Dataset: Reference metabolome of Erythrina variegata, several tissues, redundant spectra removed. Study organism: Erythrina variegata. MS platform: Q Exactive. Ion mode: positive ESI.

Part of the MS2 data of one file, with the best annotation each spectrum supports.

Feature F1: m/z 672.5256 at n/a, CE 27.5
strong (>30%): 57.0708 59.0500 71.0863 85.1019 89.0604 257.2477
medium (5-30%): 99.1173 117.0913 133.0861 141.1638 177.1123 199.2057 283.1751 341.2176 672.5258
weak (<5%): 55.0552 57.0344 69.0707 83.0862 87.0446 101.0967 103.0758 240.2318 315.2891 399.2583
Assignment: C34H74NO11+; most likely C34H70O11 as [M+NH4]+. No structure assigned. Class: Organooxygen compounds. (p = 0.97).
Fragment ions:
- 57.0708 = C4H9+
- 59.0500 = C3H7O+
- 71.0863 = C5H11+
- 85.1019 = C6H13+
- 89.0604 = C4H9O2+
- 99.1173 = C7H15+
- 101.0967 = C6H13O+
- 117.0913 = C6H13O2+
- 133.0861 = C6H13O3+
- 141.1638 = C10H21+
- 177.1123 = C8H17O4+
- 199.2057 = C13H27O+
- 257.2477 = C16H33O2+
- 283.1751 = C12H27O7+
- 341.2176 = C15H33O8+
- 672.5258 = precursor
Chance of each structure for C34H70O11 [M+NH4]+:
- CCCCCCCCCCOCC(C)OCC(C)OCC(C)OCC(C)OCCOCCOCCOCCOCCOCCO (in silico): 15%
- something else: 85%

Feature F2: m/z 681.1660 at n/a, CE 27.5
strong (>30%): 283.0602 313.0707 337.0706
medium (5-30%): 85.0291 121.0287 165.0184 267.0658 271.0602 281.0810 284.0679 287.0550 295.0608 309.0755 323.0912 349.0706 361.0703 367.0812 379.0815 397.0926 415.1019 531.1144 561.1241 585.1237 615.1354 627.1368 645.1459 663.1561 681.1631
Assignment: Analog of Saponarin (O=c1cc(-c2ccc(O)cc2)oc2cc(OC3OC(CO)C(O)C(O)C3O)c(C3OC(CO)C(O)C(O)C3O)c(O)c12); mass difference +86.0004, +C3H2O3. Formula C30H32O18, [M+H]+. The formula is firmer than the structure.
Fragment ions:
- 85.0291 = C4H5O2+
- 121.0287 = C7H5O2+
- 165.0184 = C8H5O4+
- 267.0658 = C16H11O4+
- 271.0602 = C15H11O5+
- 281.0810 = C17H13O4+
- 283.0602 = C16H11O5+
- 284.0679 = C16H12O5+•
- 295.0608 = C17H11O5+
- 309.0755 = C18H13O5+
- 313.0707 = C17H13O6+
- 323.0912 = C19H15O5+
- 337.0706 = C19H13O6+
- 349.0706 = C20H13O6+
- 361.0703 = C21H13O6+
- 367.0812 = C20H15O7+
- 379.0815 = C21H15O7+
- 397.0926 = C21H17O8+
- 415.1019 = C21H19O9+
- 561.1241 = C26H25O14+ (loss of C4H8O4)
- 585.1237 = C28H25O14+ (loss of C2H8O4)
- 615.1354 = C29H27O15+ (loss of CH6O3)
- 663.1561 = C30H31O17+ (loss of H2O)
- 681.1631 = precursor

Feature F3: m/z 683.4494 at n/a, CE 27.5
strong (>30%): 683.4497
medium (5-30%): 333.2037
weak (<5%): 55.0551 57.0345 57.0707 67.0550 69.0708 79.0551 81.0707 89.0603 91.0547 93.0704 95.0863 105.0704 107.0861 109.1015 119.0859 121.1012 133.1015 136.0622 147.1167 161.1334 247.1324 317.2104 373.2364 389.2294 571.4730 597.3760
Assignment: C39H64NaO8+; most likely C39H64O8 as [M+Na]+. No structure assigned. (p = 0.92).
Fragment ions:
- 55.0551 = C4H7+
- 57.0345 = C3H5O+
- 57.0707 = C4H9+
- 67.0550 = C5H7+
- 69.0708 = C5H9+
- 79.0551 = C6H7+
- 81.0707 = C6H9+
- 91.0547 = C7H7+
- 93.0704 = C7H9+
- 95.0863 = C7H11+
- 105.0704 = C8H9+
- 107.0861 = C8H11+
- 109.1015 = C8H13+
- 119.0859 = C9H11+
- 121.1012 = C9H13+
- 133.1015 = C10H13+
- 147.1167 = C11H15+
- 161.1334 = C12H17+
- 247.1324 = C15H19O3+
- 333.2037 = C18H30NaO4+
- 389.2294 = C21H34NaO5+
- 571.4730 = C37H63O4+ (loss of C2HNaO4)
- 597.3760 = C34H54NaO7+ (loss of C5H10O)
- 683.4497 = precursor

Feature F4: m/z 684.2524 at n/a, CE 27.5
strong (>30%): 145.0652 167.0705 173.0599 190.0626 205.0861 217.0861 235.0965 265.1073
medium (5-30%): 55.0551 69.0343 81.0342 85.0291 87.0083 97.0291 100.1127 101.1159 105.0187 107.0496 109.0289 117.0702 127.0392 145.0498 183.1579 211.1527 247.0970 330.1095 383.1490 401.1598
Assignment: The ion is C31H42NO16+. Class: Lignan glycosides. (p = 1.00).
Fragment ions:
- 55.0551 = C4H7+
- 69.0343 = C4H5O+
- 81.0342 = C5H5O+
- 85.0291 = C4H5O2+
- 87.0083 = C3H3O3+
- 97.0291 = C5H5O2+
- 105.0187 = C3H5O4+
- 107.0496 = C7H7O+
- 109.0289 = C6H5O2+
- 117.0702 = C9H9+
- 127.0392 = C6H7O3+
- 145.0498 = C6H9O4+
- 145.0652 = C10H9O+
- 167.0705 = C9H11O3+
- 173.0599 = C11H9O2+
- 190.0626 = C11H10O3+•
- 205.0861 = C12H13O3+
- 217.0861 = C13H13O3+
- 235.0965 = C13H15O4+
- 247.0970 = C14H15O4+
- 265.1073 = C14H17O5+
- 330.1095 = C18H18O6+•
- 383.1490 = C22H23O6+
- 401.1598 = C22H25O7+

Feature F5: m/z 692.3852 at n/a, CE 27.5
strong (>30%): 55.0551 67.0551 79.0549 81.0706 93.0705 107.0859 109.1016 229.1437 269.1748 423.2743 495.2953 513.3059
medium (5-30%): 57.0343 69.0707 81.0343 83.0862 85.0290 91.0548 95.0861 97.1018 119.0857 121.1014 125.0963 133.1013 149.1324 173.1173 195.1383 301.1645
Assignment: C33H58NO14+; most likely C33H54O14 as [M+NH4]+. No structure assigned. (p = 0.95).
Fragment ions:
- 55.0551 = C4H7+
- 57.0343 = C3H5O+
- 67.0551 = C5H7+
- 69.0707 = C5H9+
- 79.0549 = C6H7+
- 81.0343 = C5H5O+
- 81.0706 = C6H9+
- 83.0862 = C6H11+
- 85.0290 = C4H5O2+
- 91.0548 = C7H7+
- 93.0705 = C7H9+
- 95.0861 = C7H11+
- 97.1018 = C7H13+
- 107.0859 = C8H11+
- 109.1016 = C8H13+
- 119.0857 = C9H11+
- 121.1014 = C9H13+
- 125.0963 = C8H13O+
- 133.1013 = C10H13+
- 149.1324 = C11H17+
- 173.1173 = C9H17O3+
- 195.1383 = C12H19O2+
- 229.1437 = C12H21O4+
- 269.1748 = C15H25O4+
- 301.1645 = C15H25O6+
- 423.2743 = C24H39O6+
- 495.2953 = C27H43O8+ (loss of C6H15NO6)
- 513.3059 = C27H45O9+ (loss of C6H13NO5)

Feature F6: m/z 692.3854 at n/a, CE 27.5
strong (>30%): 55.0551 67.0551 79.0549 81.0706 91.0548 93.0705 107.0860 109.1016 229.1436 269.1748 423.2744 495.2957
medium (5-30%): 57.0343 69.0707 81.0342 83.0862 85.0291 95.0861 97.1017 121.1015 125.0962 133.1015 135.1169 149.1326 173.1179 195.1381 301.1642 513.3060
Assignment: C33H58NO14+; most likely C33H54O14 as [M+NH4]+. No structure assigned. (p = 0.95).
Fragment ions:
- 55.0551 = C4H7+
- 57.0343 = C3H5O+
- 67.0551 = C5H7+
- 69.0707 = C5H9+
- 79.0549 = C6H7+
- 81.0342 = C5H5O+
- 81.0706 = C6H9+
- 83.0862 = C6H11+
- 85.0291 = C4H5O2+
- 91.0548 = C7H7+
- 93.0705 = C7H9+
- 95.0861 = C7H11+
- 97.1017 = C7H13+
- 107.0860 = C8H11+
- 109.1016 = C8H13+
- 121.1015 = C9H13+
- 125.0962 = C8H13O+
- 133.1015 = C10H13+
- 135.1169 = C10H15+
- 149.1326 = C11H17+
- 173.1179 = C9H17O3+
- 195.1381 = C12H19O2+
- 229.1436 = C12H21O4+
- 269.1748 = C15H25O4+
- 301.1642 = C15H25O6+
- 423.2744 = C24H39O6+
- 495.2957 = C27H43O8+ (loss of C6H15NO6)
- 513.3060 = C27H45O9+ (loss of C6H13NO5)

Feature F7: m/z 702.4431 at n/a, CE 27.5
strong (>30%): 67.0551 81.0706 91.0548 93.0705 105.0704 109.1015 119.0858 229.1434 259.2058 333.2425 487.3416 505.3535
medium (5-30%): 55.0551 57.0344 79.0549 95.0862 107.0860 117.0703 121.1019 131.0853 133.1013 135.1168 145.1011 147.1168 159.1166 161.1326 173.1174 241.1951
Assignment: C36H64NO12+; most likely C36H60O12 as [M+NH4]+. No structure assigned. (p = 0.94).
Fragment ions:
- 55.0551 = C4H7+
- 57.0344 = C3H5O+
- 67.0551 = C5H7+
- 79.0549 = C6H7+
- 81.0706 = C6H9+
- 91.0548 = C7H7+
- 93.0705 = C7H9+
- 95.0862 = C7H11+
- 105.0704 = C8H9+
- 107.0860 = C8H11+
- 109.1015 = C8H13+
- 117.0703 = C9H9+
- 119.0858 = C9H11+
- 121.1019 = C9H13+
- 131.0853 = C10H11+
- 133.1013 = C10H13+
- 135.1168 = C10H15+
- 145.1011 = C11H13+
- 147.1168 = C11H15+
- 159.1166 = C12H15+
- 161.1326 = C12H17+
- 173.1174 = C9H17O3+
- 229.1434 = C12H21O4+
- 241.1951 = C18H25+
- 259.2058 = C18H27O+
- 333.2425 = C21H33O3+
- 505.3535 = C30H49O6+ (loss of C6H15NO6)

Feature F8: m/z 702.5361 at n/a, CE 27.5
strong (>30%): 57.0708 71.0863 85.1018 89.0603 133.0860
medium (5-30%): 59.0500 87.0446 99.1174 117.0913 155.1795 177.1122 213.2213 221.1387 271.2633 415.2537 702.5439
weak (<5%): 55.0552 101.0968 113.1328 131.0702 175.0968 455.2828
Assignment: C35H76NO12+; most likely C35H72O12 as [M+NH4]+. No structure assigned. Class: Organooxygen compounds. (p = 0.92).
Fragment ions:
- 57.0708 = C4H9+
- 59.0500 = C3H7O+
- 71.0863 = C5H11+
- 85.1018 = C6H13+
- 87.0446 = C4H7O2+
- 89.0603 = C4H9O2+
- 99.1174 = C7H15+
- 113.1328 = C8H17+
- 117.0913 = C6H13O2+
- 133.0860 = C6H13O3+
- 155.1795 = C11H23+
- 177.1122 = C8H17O4+
- 213.2213 = C14H29O+
- 221.1387 = C10H21O5+
- 271.2633 = C17H35O2+
- 415.2537 = C18H39O10+
- 702.5439 = precursor
Chance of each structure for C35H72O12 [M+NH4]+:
- CCCCCCCCCCCCCOCCOCCOCCOCCOCCOCCOCCOCCOCCOCCOCCO: 30%
- CC(C)CCCCCCCCCCOCCOCCOCCOCCOCCOCCOCCOCCOCCOCCOCCO: 8%
- something else: 62%

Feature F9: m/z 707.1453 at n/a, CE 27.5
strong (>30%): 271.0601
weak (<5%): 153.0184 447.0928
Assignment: The ion is C31H31O19+. Class: Flavonoids. (p = 0.96).
Fragment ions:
- 153.0184 = C7H5O4+
- 271.0601 = C15H11O5+

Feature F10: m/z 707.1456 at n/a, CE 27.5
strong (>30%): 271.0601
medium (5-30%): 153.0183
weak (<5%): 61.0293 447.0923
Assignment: The ion is C31H31O19+. Class: Flavonoids. (p = 0.96).
Fragment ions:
- 153.0183 = C7H5O4+
- 271.0601 = C15H11O5+

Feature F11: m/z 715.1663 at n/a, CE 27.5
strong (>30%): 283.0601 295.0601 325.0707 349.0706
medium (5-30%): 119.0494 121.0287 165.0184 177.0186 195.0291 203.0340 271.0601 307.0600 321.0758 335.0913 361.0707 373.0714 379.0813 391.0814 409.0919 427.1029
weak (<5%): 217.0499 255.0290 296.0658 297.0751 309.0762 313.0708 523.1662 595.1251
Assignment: C37H31O15+; most likely C37H30O15 as [M+H]+. No structure assigned. Class: Flavonoids. (p = 0.92).
Fragment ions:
- 119.0494 = C8H7O+
- 121.0287 = C7H5O2+
- 165.0184 = C8H5O4+
- 177.0186 = C9H5O4+
- 195.0291 = C9H7O5+
- 203.0340 = C11H7O4+
- 217.0499 = C12H9O4+
- 271.0601 = C15H11O5+
- 283.0601 = C16H11O5+
- 295.0601 = C17H11O5+
- 297.0751 = C17H13O5+
- 307.0600 = C18H11O5+
- 309.0762 = C18H13O5+
- 313.0708 = C17H13O6+
- 321.0758 = C19H13O5+
- 325.0707 = C18H13O6+
- 335.0913 = C20H15O5+
- 349.0706 = C20H13O6+
- 361.0707 = C21H13O6+
- 373.0714 = C22H13O6+
- 379.0813 = C21H15O7+
- 391.0814 = C22H15O7+
- 409.0919 = C22H17O8+
- 427.1029 = C22H19O9+
- 595.1251 = C33H23O11+ (loss of C4H8O4)

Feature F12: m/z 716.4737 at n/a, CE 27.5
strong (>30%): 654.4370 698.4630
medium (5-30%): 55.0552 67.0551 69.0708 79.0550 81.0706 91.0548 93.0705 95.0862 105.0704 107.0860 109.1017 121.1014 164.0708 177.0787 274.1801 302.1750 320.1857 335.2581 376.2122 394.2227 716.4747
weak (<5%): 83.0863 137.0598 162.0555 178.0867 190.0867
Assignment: Ion formula probably C41H66NO9+. (p = 0.69).
Fragment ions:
- 55.0552 = C4H7+
- 67.0551 = C5H7+
- 69.0708 = C5H9+
- 79.0550 = C6H7+
- 81.0706 = C6H9+
- 91.0548 = C7H7+
- 93.0705 = C7H9+
- 95.0862 = C7H11+
- 105.0704 = C8H9+
- 107.0860 = C8H11+
- 109.1017 = C8H13+
- 121.1014 = C9H13+
- 162.0555 = C9H8NO2+
- 164.0708 = C9H10NO2+
- 177.0787 = C10H11NO2+•
- 190.0867 = C11H12NO2+
- 274.1801 = C17H24NO2+
- 302.1750 = C18H24NO3+
- 320.1857 = C18H26NO4+
- 335.2581 = C21H35O3+
- 376.2122 = C21H30NO5+
- 394.2227 = C21H32NO6+
- 654.4370 = C39H60NO7+ (loss of C2H6O2)
- 698.4630 = C41H64NO8+ (loss of H2O)
- 716.4747 = precursor

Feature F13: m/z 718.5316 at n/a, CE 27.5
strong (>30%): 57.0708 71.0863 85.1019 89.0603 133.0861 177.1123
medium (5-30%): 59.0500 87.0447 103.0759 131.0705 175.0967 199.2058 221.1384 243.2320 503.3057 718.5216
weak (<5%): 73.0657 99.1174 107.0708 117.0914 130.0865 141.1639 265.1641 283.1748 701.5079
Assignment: C35H76NO13+; most likely C35H72O13 as [M+NH4]+. No structure assigned. Class: Organooxygen compounds. (p = 0.98).
Fragment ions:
- 57.0708 = C4H9+
- 59.0500 = C3H7O+
- 71.0863 = C5H11+
- 73.0657 = C4H9O+
- 85.1019 = C6H13+
- 87.0447 = C4H7O2+
- 89.0603 = C4H9O2+
- 99.1174 = C7H15+
- 103.0759 = C5H11O2+
- 117.0914 = C6H13O2+
- 131.0705 = C6H11O3+
- 133.0861 = C6H13O3+
- 141.1639 = C10H21+
- 175.0967 = C8H15O4+
- 177.1123 = C8H17O4+
- 199.2058 = C13H27O+
- 221.1384 = C10H21O5+
- 243.2320 = C15H31O2+
- 503.3057 = C22H47O12+
Chance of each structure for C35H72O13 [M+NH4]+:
- CCCCCCCCCCCOCCOCCOCCOCCOCCOCCOCCOCCOCCOCCOCCOCCO: 48%
- something else: 52%

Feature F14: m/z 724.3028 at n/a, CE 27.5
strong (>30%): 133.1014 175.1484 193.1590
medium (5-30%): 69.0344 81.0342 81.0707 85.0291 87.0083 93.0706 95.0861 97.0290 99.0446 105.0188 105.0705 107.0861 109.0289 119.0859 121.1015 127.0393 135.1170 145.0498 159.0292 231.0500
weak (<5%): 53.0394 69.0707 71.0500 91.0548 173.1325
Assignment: Formula C31H46O18 ([M+NH4]+), rings plus double bonds: 9. No structure assigned.
Fragment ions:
- 53.0394 = C4H5+
- 69.0344 = C4H5O+
- 69.0707 = C5H9+
- 71.0500 = C4H7O+
- 81.0342 = C5H5O+
- 81.0707 = C6H9+
- 85.0291 = C4H5O2+
- 87.0083 = C3H3O3+
- 91.0548 = C7H7+
- 93.0706 = C7H9+
- 95.0861 = C7H11+
- 97.0290 = C5H5O2+
- 99.0446 = C5H7O2+
- 105.0188 = C3H5O4+
- 105.0705 = C8H9+
- 107.0861 = C8H11+
- 109.0289 = C6H5O2+
- 119.0859 = C9H11+
- 121.1015 = C9H13+
- 127.0393 = C6H7O3+
- 133.1014 = C10H13+
- 135.1170 = C10H15+
- 145.0498 = C6H9O4+
- 159.0292 = C6H7O5+
- 173.1325 = C13H17+
- 175.1484 = C13H19+
- 193.1590 = C13H21O+
- 231.0500 = C9H11O7+

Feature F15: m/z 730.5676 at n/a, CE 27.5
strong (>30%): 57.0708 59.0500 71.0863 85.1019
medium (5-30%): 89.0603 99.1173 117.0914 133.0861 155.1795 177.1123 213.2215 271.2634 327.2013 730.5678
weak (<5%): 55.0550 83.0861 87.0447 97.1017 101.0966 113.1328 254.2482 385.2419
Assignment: C37H80NO12+; most likely C37H76O12 as [M+NH4]+. No structure assigned. Class: Organooxygen compounds. (p = 0.95).
Fragment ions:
- 57.0708 = C4H9+
- 59.0500 = C3H7O+
- 71.0863 = C5H11+
- 85.1019 = C6H13+
- 89.0603 = C4H9O2+
- 99.1173 = C7H15+
- 113.1328 = C8H17+
- 117.0914 = C6H13O2+
- 133.0861 = C6H13O3+
- 155.1795 = C11H23+
- 177.1123 = C8H17O4+
- 213.2215 = C14H29O+
- 271.2634 = C17H35O2+
- 327.2013 = C14H31O8+
- 730.5678 = precursor
Chance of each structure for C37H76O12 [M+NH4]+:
- CCCCCCCCCCCCOCC(C)OCC(C)OCC(C)OCCOCCOCCOCCOCCOCCOCCOCCO (in silico): 12%
- CCCCCCCCCCCCCCCOCCOCCOCCOCCOCCOCCOCCOCCOCCOCCOCCO: 6%
- something else: 82%

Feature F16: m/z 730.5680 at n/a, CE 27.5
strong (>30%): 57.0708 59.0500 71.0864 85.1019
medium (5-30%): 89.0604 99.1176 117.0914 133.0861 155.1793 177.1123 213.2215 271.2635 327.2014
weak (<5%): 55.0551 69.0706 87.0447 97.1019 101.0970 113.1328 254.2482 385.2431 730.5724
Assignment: C37H80NO12+; most likely C37H76O12 as [M+NH4]+. No structure assigned. Class: Organooxygen compounds. (p = 0.95).
Fragment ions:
- 57.0708 = C4H9+
- 59.0500 = C3H7O+
- 71.0864 = C5H11+
- 85.1019 = C6H13+
- 89.0604 = C4H9O2+
- 97.1019 = C7H13+
- 99.1176 = C7H15+
- 101.0970 = C6H13O+
- 117.0914 = C6H13O2+
- 133.0861 = C6H13O3+
- 155.1793 = C11H23+
- 177.1123 = C8H17O4+
- 213.2215 = C14H29O+
- 271.2635 = C17H35O2+
- 327.2014 = C14H31O8+
- 730.5724 = precursor
Chance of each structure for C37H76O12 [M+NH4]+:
- CCCCCCCCCCCCOCC(C)OCC(C)OCC(C)OCCOCCOCCOCCOCCOCCOCCOCCO (in silico): 12%
- CCCCCCCCCCCCCCCOCCOCCOCCOCCOCCOCCOCCOCCOCCOCCOCCO: 6%
- something else: 82%

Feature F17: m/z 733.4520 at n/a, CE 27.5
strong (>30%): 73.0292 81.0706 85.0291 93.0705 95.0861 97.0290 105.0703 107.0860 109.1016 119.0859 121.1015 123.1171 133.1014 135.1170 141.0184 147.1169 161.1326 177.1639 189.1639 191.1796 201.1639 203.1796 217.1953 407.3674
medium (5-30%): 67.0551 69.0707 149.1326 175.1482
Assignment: The ion is C41H65O11+. (p = 0.96).
Fragment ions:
- 67.0551 = C5H7+
- 69.0707 = C5H9+
- 73.0292 = C3H5O2+
- 81.0706 = C6H9+
- 85.0291 = C4H5O2+
- 93.0705 = C7H9+
- 95.0861 = C7H11+
- 97.0290 = C5H5O2+
- 105.0703 = C8H9+
- 107.0860 = C8H11+
- 109.1016 = C8H13+
- 119.0859 = C9H11+
- 121.1015 = C9H13+
- 123.1171 = C9H15+
- 133.1014 = C10H13+
- 135.1170 = C10H15+
- 141.0184 = C6H5O4+
- 147.1169 = C11H15+
- 149.1326 = C11H17+
- 161.1326 = C12H17+
- 175.1482 = C13H19+
- 177.1639 = C13H21+
- 189.1639 = C14H21+
- 191.1796 = C14H23+
- 201.1639 = C15H21+
- 203.1796 = C15H23+
- 217.1953 = C16H25+
- 407.3674 = C30H47+

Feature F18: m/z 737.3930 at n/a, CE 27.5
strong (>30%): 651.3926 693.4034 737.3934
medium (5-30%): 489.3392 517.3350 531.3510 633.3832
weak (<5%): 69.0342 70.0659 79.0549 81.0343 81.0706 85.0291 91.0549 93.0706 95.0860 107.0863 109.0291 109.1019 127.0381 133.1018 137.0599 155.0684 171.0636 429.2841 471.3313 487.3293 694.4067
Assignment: Best formula C41H49FN8O4 as [M+H]+; not identified further.
Fragment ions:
- 81.0706 = C6H9+
- 693.4034 = C40H50FN8O2+ (loss of CO2)
- 737.3934 = precursor

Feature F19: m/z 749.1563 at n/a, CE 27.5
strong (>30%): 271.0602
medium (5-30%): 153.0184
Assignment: C33H33O20+; most likely C33H36O22 as [M+H-2H2O]+. No structure assigned. (p = 0.82).
Fragment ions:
- 153.0184 = C7H5O4+
- 271.0602 = C15H11O5+

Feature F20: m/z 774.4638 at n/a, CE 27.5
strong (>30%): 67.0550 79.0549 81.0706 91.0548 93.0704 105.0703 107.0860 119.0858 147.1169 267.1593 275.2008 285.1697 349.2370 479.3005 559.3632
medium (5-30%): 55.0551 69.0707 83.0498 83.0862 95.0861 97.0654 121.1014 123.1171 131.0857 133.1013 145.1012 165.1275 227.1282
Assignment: C39H68NO14+; most likely C39H64O14 as [M+NH4]+. No structure assigned. (p = 0.97).
Fragment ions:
- 55.0551 = C4H7+
- 67.0550 = C5H7+
- 69.0707 = C5H9+
- 79.0549 = C6H7+
- 81.0706 = C6H9+
- 83.0498 = C5H7O+
- 83.0862 = C6H11+
- 91.0548 = C7H7+
- 93.0704 = C7H9+
- 95.0861 = C7H11+
- 97.0654 = C6H9O+
- 105.0703 = C8H9+
- 107.0860 = C8H11+
- 119.0858 = C9H11+
- 121.1014 = C9H13+
- 123.1171 = C9H15+
- 131.0857 = C10H11+
- 133.1013 = C10H13+
- 145.1012 = C11H13+
- 147.1169 = C11H15+
- 165.1275 = C11H17O+
- 227.1282 = C12H19O4+
- 267.1593 = C15H23O4+
- 275.2008 = C18H27O2+
- 285.1697 = C15H25O5+
- 349.2370 = C21H33O4+
- 479.3005 = C27H43O7+

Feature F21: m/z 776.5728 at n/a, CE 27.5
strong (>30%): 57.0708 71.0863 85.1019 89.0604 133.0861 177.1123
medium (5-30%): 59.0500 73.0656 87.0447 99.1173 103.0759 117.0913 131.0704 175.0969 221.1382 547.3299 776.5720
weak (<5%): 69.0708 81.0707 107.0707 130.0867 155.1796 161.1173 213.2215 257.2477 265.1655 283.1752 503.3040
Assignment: C38H82NO14+; most likely C38H78O14 as [M+NH4]+. No structure assigned. Class: Organooxygen compounds. (p = 0.91).
Fragment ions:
- 57.0708 = C4H9+
- 59.0500 = C3H7O+
- 71.0863 = C5H11+
- 73.0656 = C4H9O+
- 85.1019 = C6H13+
- 87.0447 = C4H7O2+
- 89.0604 = C4H9O2+
- 99.1173 = C7H15+
- 103.0759 = C5H11O2+
- 117.0913 = C6H13O2+
- 131.0704 = C6H11O3+
- 133.0861 = C6H13O3+
- 155.1796 = C11H23+
- 175.0969 = C8H15O4+
- 177.1123 = C8H17O4+
- 213.2215 = C14H29O+
- 221.1382 = C10H21O5+
- 257.2477 = C16H33O2+
- 776.5720 = precursor
Chance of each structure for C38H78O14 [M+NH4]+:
- CCCCCCCCCCCCOCCOCCOCCOCCOCCOCCOCCOCCOCCOCCOCCOCCOCCO: 47%
- something else: 53%

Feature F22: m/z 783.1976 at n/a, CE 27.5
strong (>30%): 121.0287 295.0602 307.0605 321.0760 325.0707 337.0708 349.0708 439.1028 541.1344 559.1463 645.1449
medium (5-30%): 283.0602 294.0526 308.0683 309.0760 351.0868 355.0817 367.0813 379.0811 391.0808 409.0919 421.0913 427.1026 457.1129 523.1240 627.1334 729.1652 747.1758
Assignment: C34H39O21+; most likely C34H38O21 as [M+H]+. No structure assigned. Class: Flavonoids. (p = 0.94).
Fragment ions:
- 121.0287 = C7H5O2+
- 283.0602 = C16H11O5+
- 294.0526 = C17H10O5+•
- 295.0602 = C17H11O5+
- 307.0605 = C18H11O5+
- 308.0683 = C18H12O5+•
- 309.0760 = C18H13O5+
- 321.0760 = C19H13O5+
- 325.0707 = C18H13O6+
- 337.0708 = C19H13O6+
- 349.0708 = C20H13O6+
- 351.0868 = C20H15O6+
- 355.0817 = C19H15O7+
- 367.0813 = C20H15O7+
- 379.0811 = C21H15O7+
- 391.0808 = C22H15O7+
- 409.0919 = C22H17O8+
- 421.0913 = C23H17O8+
- 427.1026 = C22H19O9+
- 439.1028 = C23H19O9+
- 457.1129 = C23H21O10+
- 523.1240 = C27H23O11+
- 541.1344 = C27H25O12+
- 559.1463 = C27H27O13+
- 645.1449 = C30H29O16+ (loss of C4H10O5)
- 729.1652 = C34H33O18+ (loss of 3 H2O)
- 747.1758 = C34H35O19+ (loss of 2 H2O)
